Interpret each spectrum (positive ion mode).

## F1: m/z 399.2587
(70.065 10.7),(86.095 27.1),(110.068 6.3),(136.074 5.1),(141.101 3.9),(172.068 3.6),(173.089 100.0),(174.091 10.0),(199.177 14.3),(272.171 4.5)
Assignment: Ion C19H35N4O5+, likely [M+H]+ of C19H34N4O5; structure open. Eluted at 146 s.
Annotated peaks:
- m/z 272.171 C16H22N3O+
- m/z 199.177 C11H23N2O+
- m/z 173.089 C7H13N2O3+
- m/z 86.095 C5H12N+
- m/z 70.065 C4H8N+

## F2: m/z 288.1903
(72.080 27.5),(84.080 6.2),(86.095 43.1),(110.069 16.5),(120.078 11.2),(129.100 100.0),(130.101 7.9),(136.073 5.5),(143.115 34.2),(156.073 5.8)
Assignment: Ion C13H26N3O4+, likely [M+H]+ of C13H25N3O4; structure open. Eluted at 149 s.
Candidates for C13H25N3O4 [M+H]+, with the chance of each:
- Gly-Ile-Val, CCC(C)C(NC(=O)CN)C(=O)NC(C(=O)O)C(C)C (0.07)
- Gly-Val-Ile, CCC(C)C(NC(=O)C(NC(=O)CN)C(C)C)C(=O)O (0.06)
- other (0.87)
Annotated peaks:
- m/z 129.100 C6H13N2O+
- m/z 110.069 C5H8N3+
- m/z 86.095 C5H12N+
- m/z 84.080 C5H10N+
- m/z 72.080 C4H10N+

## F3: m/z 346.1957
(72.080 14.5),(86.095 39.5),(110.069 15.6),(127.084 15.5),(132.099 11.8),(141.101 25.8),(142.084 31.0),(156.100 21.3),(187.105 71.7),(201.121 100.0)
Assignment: Ion C15H28N3O6+, likely [M+H]+ of C15H27N3O6; structure open. Eluted at 157 s.
Annotated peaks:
- m/z 201.121 C9H17N2O3+
- m/z 187.105 C8H15N2O3+
- m/z 156.100 C8H14NO2+
- m/z 142.084 C7H12NO2+
- m/z 141.101 C7H13N2O+
- m/z 127.084 C6H11N2O+
- m/z 110.069 C5H8N3+
- m/z 86.095 C5H12N+
- m/z 72.080 C4H10N+

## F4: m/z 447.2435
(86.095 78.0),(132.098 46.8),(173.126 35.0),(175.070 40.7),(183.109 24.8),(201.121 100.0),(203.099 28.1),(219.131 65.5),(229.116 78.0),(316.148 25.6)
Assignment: Ion C19H35N4O8+, likely [M+H]+ of C19H34N4O8; structure open. Likely class: Polypeptides. Eluted at 164 s.
Annotated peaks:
- m/z 316.148 C13H22N3O6+
- m/z 229.116 C10H17N2O4+
- m/z 219.131 C9H19N2O4+
- m/z 203.099 C8H15N2O4+
- m/z 201.121 C9H17N2O3+
- m/z 183.109 C9H15N2O2+
- m/z 175.070 C6H11N2O4+
- m/z 173.126 C8H17N2O2+
- m/z 86.095 C5H12N+

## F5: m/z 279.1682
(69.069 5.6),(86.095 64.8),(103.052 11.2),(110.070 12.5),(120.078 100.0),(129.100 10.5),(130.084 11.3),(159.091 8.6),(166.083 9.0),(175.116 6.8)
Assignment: Level 3: C15H22N2O3 | [M+H]+ | H-Leu-Phe-OH or isomer | CC(C)CC(N)C(=O)NC(Cc1ccccc1)C(=O)O. Compound class: Organic acids and derivatives / Carboxylic acids and derivatives. Eluted at 175 s.
Annotated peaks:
- m/z 103.052 C8H7+
- m/z 86.095 C5H12N+
- m/z 69.069 C5H9+

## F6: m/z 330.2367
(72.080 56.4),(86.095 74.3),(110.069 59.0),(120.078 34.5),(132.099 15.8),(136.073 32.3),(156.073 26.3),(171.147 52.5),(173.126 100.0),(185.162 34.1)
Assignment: Ion C16H32N3O4+, likely [M+H]+ of C16H31N3O4; structure open. Eluted at 177 s.
Candidates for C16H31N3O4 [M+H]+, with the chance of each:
- Val-Val-Ile, CCC(C)C(NC(=O)C(NC(=O)C(N)C(C)C)C(C)C)C(=O)O (0.30)
- Val-Val-Leu, CC(C)CC(NC(=O)C(NC(=O)C(N)C(C)C)C(C)C)C(=O)O (0.09)
- other (0.61)
Annotated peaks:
- m/z 185.162 C10H21N2O+
- m/z 173.126 C8H17N2O2+
- m/z 171.147 C9H19N2O+
- m/z 110.069 C5H8N3+
- m/z 86.095 C5H12N+
- m/z 72.080 C4H10N+

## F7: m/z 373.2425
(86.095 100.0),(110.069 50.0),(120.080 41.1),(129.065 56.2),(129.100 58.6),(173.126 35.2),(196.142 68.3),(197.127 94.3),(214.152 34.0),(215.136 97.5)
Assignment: Ion C17H33N4O5+, likely [M+H]+ of C17H32N4O5; structure open. Eluted at 177 s.
Annotated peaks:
- m/z 215.136 C10H19N2O3+
- m/z 214.152 C10H20N3O2+
- m/z 197.127 C10H17N2O2+
- m/z 196.142 C10H18N3O+
- m/z 173.126 C8H17N2O2+
- m/z 129.100 C6H13N2O+
- m/z 129.065 C5H9N2O2+
- m/z 110.069 C5H8N3+
- m/z 86.095 C5H12N+

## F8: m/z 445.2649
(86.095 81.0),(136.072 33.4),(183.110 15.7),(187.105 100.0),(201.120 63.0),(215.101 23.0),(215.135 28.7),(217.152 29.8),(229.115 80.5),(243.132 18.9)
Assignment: Ion C20H37N4O7+, likely [M+H]+ of C20H36N4O7; structure open. Likely class: Polypeptides. Eluted at 182 s.
Annotated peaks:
- m/z 243.132 C11H19N2O4+
- m/z 229.115 C10H17N2O4+
- m/z 217.152 C10H21N2O3+
- m/z 215.135 C10H19N2O3+
- m/z 215.101 C9H15N2O4+
- m/z 201.120 C9H17N2O3+
- m/z 187.105 C8H15N2O3+
- m/z 183.110 C9H15N2O2+
- m/z 86.095 C5H12N+

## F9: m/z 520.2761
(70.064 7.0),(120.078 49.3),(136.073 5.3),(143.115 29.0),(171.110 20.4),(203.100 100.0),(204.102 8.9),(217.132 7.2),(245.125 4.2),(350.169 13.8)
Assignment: Ion C25H38N5O7+, likely [M+H]+ of C25H37N5O7; structure open. Likely class: Polypeptides. Eluted at 183 s.
Annotated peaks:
- m/z 245.125 C14H17N2O2+
- m/z 217.132 C13H17N2O+
- m/z 203.100 C8H15N2O4+
- m/z 171.110 C8H15N2O2+
- m/z 70.064 C4H8N+

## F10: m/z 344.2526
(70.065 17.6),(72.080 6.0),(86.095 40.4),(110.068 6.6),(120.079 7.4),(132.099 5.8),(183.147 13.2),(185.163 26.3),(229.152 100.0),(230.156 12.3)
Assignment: Ion C17H34N3O4+, likely [M+H]+ of C17H33N3O4; structure open. Eluted at 190 s.
Annotated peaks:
- m/z 229.152 C11H21N2O3+
- m/z 185.163 C10H21N2O+
- m/z 183.147 C10H19N2O+
- m/z 86.095 C5H12N+
- m/z 72.080 C4H10N+
- m/z 70.065 C4H8N+

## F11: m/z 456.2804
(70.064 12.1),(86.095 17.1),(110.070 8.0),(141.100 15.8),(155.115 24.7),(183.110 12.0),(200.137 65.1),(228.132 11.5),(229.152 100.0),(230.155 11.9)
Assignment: Ion formula C21H38N5O6+; adduct and structure open. Eluted at 198 s.
Annotated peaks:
- m/z 229.152 C11H21N2O3+
- m/z 228.132 C10H18N3O3+
- m/z 200.137 C9H18N3O2+
- m/z 183.110 C9H15N2O2+
- m/z 110.070 C5H8N3+
- m/z 86.095 C5H12N+
- m/z 70.064 C4H8N+

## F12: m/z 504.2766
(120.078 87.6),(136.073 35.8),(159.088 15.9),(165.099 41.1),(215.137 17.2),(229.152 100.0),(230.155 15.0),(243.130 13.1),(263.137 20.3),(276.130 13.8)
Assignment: Ion C25H38N5O6+, likely [M+H]+ of C25H37N5O6; structure open. Eluted at 198 s.
Annotated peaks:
- m/z 276.130 C14H18N3O3+
- m/z 263.137 C14H19N2O3+
- m/z 229.152 C11H21N2O3+
- m/z 215.137 C10H19N2O3+

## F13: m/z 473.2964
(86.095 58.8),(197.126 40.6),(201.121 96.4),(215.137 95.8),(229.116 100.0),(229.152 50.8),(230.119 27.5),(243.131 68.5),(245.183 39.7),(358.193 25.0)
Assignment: Ion C22H41N4O7+, likely [M+H]+ of C22H40N4O7; structure open. Eluted at 207 s.
Annotated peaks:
- m/z 358.193 C16H28N3O6+
- m/z 245.183 C12H25N2O3+
- m/z 243.131 C11H19N2O4+
- m/z 229.152 C11H21N2O3+
- m/z 229.116 C10H17N2O4+
- m/z 215.137 C10H19N2O3+
- m/z 201.121 C9H17N2O3+
- m/z 197.126 C10H17N2O2+
- m/z 86.095 C5H12N+

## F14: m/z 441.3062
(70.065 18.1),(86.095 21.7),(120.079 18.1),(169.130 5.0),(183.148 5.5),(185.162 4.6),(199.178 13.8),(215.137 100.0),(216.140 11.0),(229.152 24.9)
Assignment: Ion C22H41N4O5+, likely [M+H]+ of C22H40N4O5; structure open. Likely class: Polypeptides. Eluted at 207 s.
Candidates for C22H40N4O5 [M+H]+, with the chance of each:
- CCC(C)C(NC(=O)C(N)CC(C)C)C(=O)N1CCCC1C(=O)NC(C(=O)O)C(C)C (in silico) (0.04)
- CC(C)CC(N)C(=O)NC(CC(C)C)C(=O)N1CCCC1C(=O)NC(C(=O)O)C(C)C (in silico) (0.03)
- CCC(C)C(N)C(=O)NC(C(=O)N1CCCC1C(=O)NC(C(=O)O)C(C)C)C(C)CC (in silico) (0.03)
- other (0.90)
Annotated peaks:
- m/z 229.152 C11H21N2O3+
- m/z 215.137 C10H19N2O3+
- m/z 199.178 C11H23N2O+
- m/z 185.162 C10H21N2O+
- m/z 183.148 C10H19N2O+
- m/z 86.095 C5H12N+
- m/z 70.065 C4H8N+

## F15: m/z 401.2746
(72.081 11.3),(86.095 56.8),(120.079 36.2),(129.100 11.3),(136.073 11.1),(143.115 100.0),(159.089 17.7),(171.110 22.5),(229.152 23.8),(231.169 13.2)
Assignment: Ion C19H37N4O5+, likely [M+H]+ of C19H36N4O5; structure open. Eluted at 208 s.
Candidates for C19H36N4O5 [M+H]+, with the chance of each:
- CC(C)CC(NC(=O)C(NC(=O)C(CC(C)C)NC(=O)CN)C(C)C)C(=O)O (in silico) (0.07)
- CCC(C)C(NC(=O)C(NC(=O)C(CC(C)C)NC(=O)CN)C(C)C)C(=O)O (in silico) (0.03)
- other (0.90)
Annotated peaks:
- m/z 231.169 C11H23N2O3+
- m/z 229.152 C11H21N2O3+
- m/z 171.110 C8H15N2O2+
- m/z 159.089 C10H11N2+
- m/z 143.115 C7H15N2O+
- m/z 129.100 C6H13N2O+
- m/z 86.095 C5H12N+
- m/z 72.081 C4H10N+

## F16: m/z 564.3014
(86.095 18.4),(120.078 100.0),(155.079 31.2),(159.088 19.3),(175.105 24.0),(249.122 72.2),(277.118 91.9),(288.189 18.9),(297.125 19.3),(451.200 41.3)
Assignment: Ion C27H42N5O8+, likely [M+H]+ of C27H41N5O8; structure open. Likely class: Polypeptides. Eluted at 221 s.
Candidates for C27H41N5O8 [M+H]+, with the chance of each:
- CC(C)CC(NC(=O)C(CCC(=O)O)NC(=O)C(N)Cc1ccccc1)C(=O)NCC(=O)NC(C(=O)O)C(C)C (in silico) (0.12)
- other (0.88)
Annotated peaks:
- m/z 451.200 C22H31N2O8+
- m/z 288.189 C13H26N3O4+
- m/z 249.122 C13H17N2O3+
- m/z 175.105 C7H15N2O3+
- m/z 155.079 C7H11N2O2+
- m/z 86.095 C5H12N+

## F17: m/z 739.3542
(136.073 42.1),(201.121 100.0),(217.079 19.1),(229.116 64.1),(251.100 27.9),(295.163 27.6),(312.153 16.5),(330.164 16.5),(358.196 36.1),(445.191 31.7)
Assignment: Ion C33H51N6O13+, likely [M+H]+ of C33H50N6O13; structure open. Likely class: Polypeptides. Eluted at 224 s.
Annotated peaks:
- m/z 312.153 C14H22N3O5+
- m/z 217.079 C8H13N2O5+
- m/z 201.121 C9H17N2O3+

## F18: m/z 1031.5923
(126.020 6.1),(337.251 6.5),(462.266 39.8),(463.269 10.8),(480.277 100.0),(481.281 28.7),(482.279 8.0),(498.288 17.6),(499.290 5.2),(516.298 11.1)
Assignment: Ion formula C52H91N2O14S2+; adduct and structure open. Likely class: Steroids and steroid derivatives. Eluted at 234 s.
Candidates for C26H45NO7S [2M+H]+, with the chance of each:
- taurohyocholic acid, CC(CCC(=O)NCCS(=O)(=O)O)C1CCC2C3C(O)C(O)C4CC(O)CCC4(C)C3CCC12C (0.30)
- other (0.70)

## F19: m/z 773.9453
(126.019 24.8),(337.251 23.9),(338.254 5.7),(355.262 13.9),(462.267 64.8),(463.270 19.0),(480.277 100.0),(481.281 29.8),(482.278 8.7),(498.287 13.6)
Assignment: No confident match or formula. Eluted at 234 s.

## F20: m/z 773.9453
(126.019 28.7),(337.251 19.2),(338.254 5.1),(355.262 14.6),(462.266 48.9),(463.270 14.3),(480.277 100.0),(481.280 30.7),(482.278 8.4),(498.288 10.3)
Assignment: No confident match or formula. Eluted at 239 s.

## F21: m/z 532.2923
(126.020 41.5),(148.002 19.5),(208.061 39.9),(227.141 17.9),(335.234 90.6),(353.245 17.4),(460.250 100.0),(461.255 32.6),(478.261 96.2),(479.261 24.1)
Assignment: Ion C26H46NO8S+, likely [M+H]+ of C26H45NO8S; structure open. Likely class: Steroids and steroid derivatives. Eluted at 244 s.
Candidates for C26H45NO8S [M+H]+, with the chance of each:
- CC(CCC(=O)NCCS(=O)(=O)O)C1CCC2C3C(O)CC4C(O)C(O)CCC4(C)C3CC(O)C12C (0.05)
- CC(CCC(=O)NCCS(=O)(=O)O)C1CCC2C3C(O)C(O)C4CC(O)CCC4(C)C3CC(O)C12C (in silico) (0.04)
- CC(CCC(=O)NCCS(=O)(=O)O)C1CCC2(O)C3C(O)CC4CC(O)CC(O)C4(C)C3CCC12C (0.04)
- other (0.87)
Annotated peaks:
- m/z 479.261 C23H43O8S+ (loss of C3H3N)
- m/z 478.261 C26H40NO5S+ (loss of 3 H2O)
- m/z 460.250 C26H38NO4S+ (loss of H8O4)
- m/z 227.141 C16H19O+
- m/z 208.061 C7H14NO4S+
- m/z 126.020 C2H8NO3S+

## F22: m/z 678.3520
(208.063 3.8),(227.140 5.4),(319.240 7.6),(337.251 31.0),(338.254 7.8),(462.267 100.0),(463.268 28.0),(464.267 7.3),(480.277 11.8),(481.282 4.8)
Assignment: Ion C32H56NO12S+, likely [M+H]+ of C32H55NO12S; structure open. Likely class: Steroids and steroid derivatives. Eluted at 249 s.
Candidates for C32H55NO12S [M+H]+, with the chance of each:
- CC(CCC(=O)NCCS(=O)(=O)O)C1CCC2C3C(O)CC4CC(OC5OC(CO)C(O)C(O)C5O)CCC4(C)C3CC(O)C12C (0.43)
- other (0.57)
Annotated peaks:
- m/z 480.277 C22H42NO10+
- m/z 462.267 C22H40NO9+
- m/z 227.140 C16H19O+

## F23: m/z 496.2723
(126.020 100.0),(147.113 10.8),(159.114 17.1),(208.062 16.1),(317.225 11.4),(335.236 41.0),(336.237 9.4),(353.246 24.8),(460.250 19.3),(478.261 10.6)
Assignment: Ion formula C26H42NO6S+; adduct and structure open. Likely class: Steroids and steroid derivatives. Eluted at 250 s.
Annotated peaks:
- m/z 460.250 C26H38NO4S+ (loss of 2 H2O)
- m/z 208.062 C7H14NO4S+
- m/z 159.114 C12H15+
- m/z 126.020 C2H8NO3S+

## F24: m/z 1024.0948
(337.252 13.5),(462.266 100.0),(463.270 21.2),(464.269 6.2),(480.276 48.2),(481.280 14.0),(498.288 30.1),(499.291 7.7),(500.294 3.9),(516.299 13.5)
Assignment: Unassigned. Eluted at 259 s.

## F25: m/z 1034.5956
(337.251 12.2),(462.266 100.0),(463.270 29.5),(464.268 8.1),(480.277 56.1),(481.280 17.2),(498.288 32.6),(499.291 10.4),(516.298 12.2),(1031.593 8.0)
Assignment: Unknown. Eluted at 260 s.

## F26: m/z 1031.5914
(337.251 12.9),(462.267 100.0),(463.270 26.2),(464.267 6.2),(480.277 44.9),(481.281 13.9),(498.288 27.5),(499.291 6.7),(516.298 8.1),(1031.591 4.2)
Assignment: Ion formula C52H91N2O14S2+; adduct and structure open. Likely class: Steroids and steroid derivatives. Eluted at 265 s.
Candidates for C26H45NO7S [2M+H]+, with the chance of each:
- Taurocholic acid, CC(CCC(=O)NCCS(=O)(=O)O)C1CCC2C3C(O)CC4CC(O)CCC4(C)C3CC(O)C12C (0.30)
- CC1CC(O)CC2CC(O)C3C(CC(O)C4(C)C(C(C)CCC(=O)NCCS(=O)(=O)O)CCC34)C12 (0.03)
- other (0.67)

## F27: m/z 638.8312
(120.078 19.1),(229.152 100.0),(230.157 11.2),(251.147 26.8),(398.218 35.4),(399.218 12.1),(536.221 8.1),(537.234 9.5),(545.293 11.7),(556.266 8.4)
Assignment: Not annotated. Eluted at 270 s.

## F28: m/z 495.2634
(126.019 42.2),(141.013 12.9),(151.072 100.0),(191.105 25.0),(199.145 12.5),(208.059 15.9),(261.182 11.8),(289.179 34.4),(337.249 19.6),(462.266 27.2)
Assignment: No annotation. Eluted at 272 s.

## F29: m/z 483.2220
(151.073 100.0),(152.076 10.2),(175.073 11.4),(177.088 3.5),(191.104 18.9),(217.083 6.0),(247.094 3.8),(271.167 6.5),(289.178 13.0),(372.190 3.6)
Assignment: Ion C24H35O10+, likely [M+H]+ of C24H34O10; structure open. Eluted at 274 s.
Annotated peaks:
- m/z 289.178 C18H25O3+
- m/z 271.167 C18H23O2+
- m/z 217.083 C13H13O3+
- m/z 191.104 C12H15O2+
- m/z 175.073 C11H11O2+
- m/z 151.073 C9H11O2+

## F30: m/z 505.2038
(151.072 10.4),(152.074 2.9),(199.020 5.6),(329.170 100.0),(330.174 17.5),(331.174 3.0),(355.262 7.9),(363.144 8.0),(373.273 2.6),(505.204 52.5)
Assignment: Ion C24H34NaO10+, likely [M+Na]+ of C24H34O10; structure open. Eluted at 274 s.
Annotated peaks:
- m/z 505.204 C24H34NaO10+ precursor
- m/z 329.170 C18H26NaO4+
- m/z 199.020 C6H8NaO6+

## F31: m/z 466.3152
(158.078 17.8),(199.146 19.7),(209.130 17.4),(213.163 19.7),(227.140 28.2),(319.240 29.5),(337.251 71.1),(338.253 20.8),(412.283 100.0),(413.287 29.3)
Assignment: C26H43NO6, [M+H]+: glycocholic acid or an isomer (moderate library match). CC(CCC(O)=NCC(=O)O)C1CCC2C3C(O)CC4CC(O)CCC4(C)C3CC(O)C12C Ambiguous: glycohyocholic acid (CC(CCC(=O)NCC(=O)O)C1CCC2C3C(O)C(O)C4CC(O)CCC4(C)C3CCC12C) fits too. Compound class: Steroids and steroid derivatives. Eluted at 286 s.
Annotated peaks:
- m/z 412.283 C26H38NO3+ (loss of 3 H2O)
- m/z 337.251 C24H33O+
- m/z 319.240 C24H31+
- m/z 227.140 C16H19O+
- m/z 213.163 C16H21+
- m/z 209.130 C16H17+
- m/z 199.146 C15H19+

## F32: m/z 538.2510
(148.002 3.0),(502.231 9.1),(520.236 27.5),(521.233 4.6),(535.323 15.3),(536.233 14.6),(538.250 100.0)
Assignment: No confident match or formula. Eluted at 290 s.

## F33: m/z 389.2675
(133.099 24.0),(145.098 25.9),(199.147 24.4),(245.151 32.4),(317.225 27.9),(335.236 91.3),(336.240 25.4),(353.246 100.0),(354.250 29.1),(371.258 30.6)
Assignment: Ion formula C24H37O4+; adduct and structure open. Likely class: Steroids and steroid derivatives. Eluted at 292 s.
Annotated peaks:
- m/z 353.246 C24H33O2+ (loss of 2 H2O)
- m/z 335.236 C24H31O+ (loss of 3 H2O)
- m/z 317.225 C24H29+ (loss of H8O4)
- m/z 245.151 C16H21O2+
- m/z 199.147 C15H19+
- m/z 133.099 C10H13+

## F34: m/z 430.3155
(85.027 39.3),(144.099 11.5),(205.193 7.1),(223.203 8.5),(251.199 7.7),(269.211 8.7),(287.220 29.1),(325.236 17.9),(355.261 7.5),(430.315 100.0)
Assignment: acylcarnitine; CAR 16:1;O2; C23H43NO6; [M+H]+. Only the carbons, unsaturation and extra oxygens of the chain are known. Eluted at 311 s.
Annotated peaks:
- m/z 430.315 C23H44NO6+ precursor
- m/z 287.220 C16H31O4+
- m/z 251.199 C16H27O2+
- m/z 223.203 C15H27O+
- m/z 205.193 C15H25+
- m/z 85.027 C4H5O2+

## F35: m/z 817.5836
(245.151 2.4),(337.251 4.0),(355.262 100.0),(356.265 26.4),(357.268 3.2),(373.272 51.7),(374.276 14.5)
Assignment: Ion formula C48H81O10+; adduct and structure open. Likely class: Steroids and steroid derivatives. Eluted at 314 s.
Candidates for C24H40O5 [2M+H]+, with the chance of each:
- cholic acid, CC(CCC(=O)O)C1CCC2C3C(O)CC4CC(O)CCC4(C)C3CC(O)C12C (0.30)
- other (0.70)
Annotated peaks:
- m/z 373.272 C24H37O3+
- m/z 355.262 C24H35O2+

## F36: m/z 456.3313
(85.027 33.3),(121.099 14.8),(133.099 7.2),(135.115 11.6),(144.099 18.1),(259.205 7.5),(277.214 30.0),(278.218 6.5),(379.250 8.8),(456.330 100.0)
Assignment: acylcarnitine; CAR 18:2;O2; C25H45NO6; [M+H]+. Eluted at 327 s.
Annotated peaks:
- m/z 456.330 C25H46NO6+ precursor
- m/z 277.214 C18H29O2+
- m/z 144.099 C7H14NO2+
- m/z 135.115 C10H15+
- m/z 133.099 C10H13+
- m/z 121.099 C9H13+
- m/z 85.027 C4H5O2+

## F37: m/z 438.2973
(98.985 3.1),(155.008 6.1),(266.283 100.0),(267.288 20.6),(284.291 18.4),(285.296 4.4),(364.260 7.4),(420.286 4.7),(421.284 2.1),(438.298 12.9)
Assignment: Lipid LPE O-16:1 (C21H44NO6P, [M+H]+), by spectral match. The chain is known only by its carbons and double bonds. Belongs to ether lysophosphatidylethanolamine. Eluted at 397 s.
Annotated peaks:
- m/z 438.298 C21H45NO6P+ precursor
- m/z 420.286 C21H43NO5P+ (loss of H2O)
- m/z 284.291 C18H38NO+
- m/z 266.283 C18H36N+
- m/z 155.008 C3H8O5P+

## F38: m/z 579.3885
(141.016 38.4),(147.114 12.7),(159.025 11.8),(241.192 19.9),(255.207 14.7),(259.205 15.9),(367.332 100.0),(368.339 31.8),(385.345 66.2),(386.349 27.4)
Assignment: Ion formula C33H55O8+; adduct and structure open. Likely class: Steroids and steroid derivatives. Eluted at 406 s.
Annotated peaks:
- m/z 385.345 C27H45O+
- m/z 368.339 C27H44+•
- m/z 367.332 C27H43+
- m/z 255.207 C19H27+
- m/z 241.192 C18H25+
- m/z 147.114 C11H15+
- m/z 141.016 C6H5O4+

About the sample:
Sample origin: Mus musculus
Acquired on: impact
Method: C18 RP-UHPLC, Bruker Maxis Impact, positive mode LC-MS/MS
Keywords: GNPS, Metabolomics, mus musculus
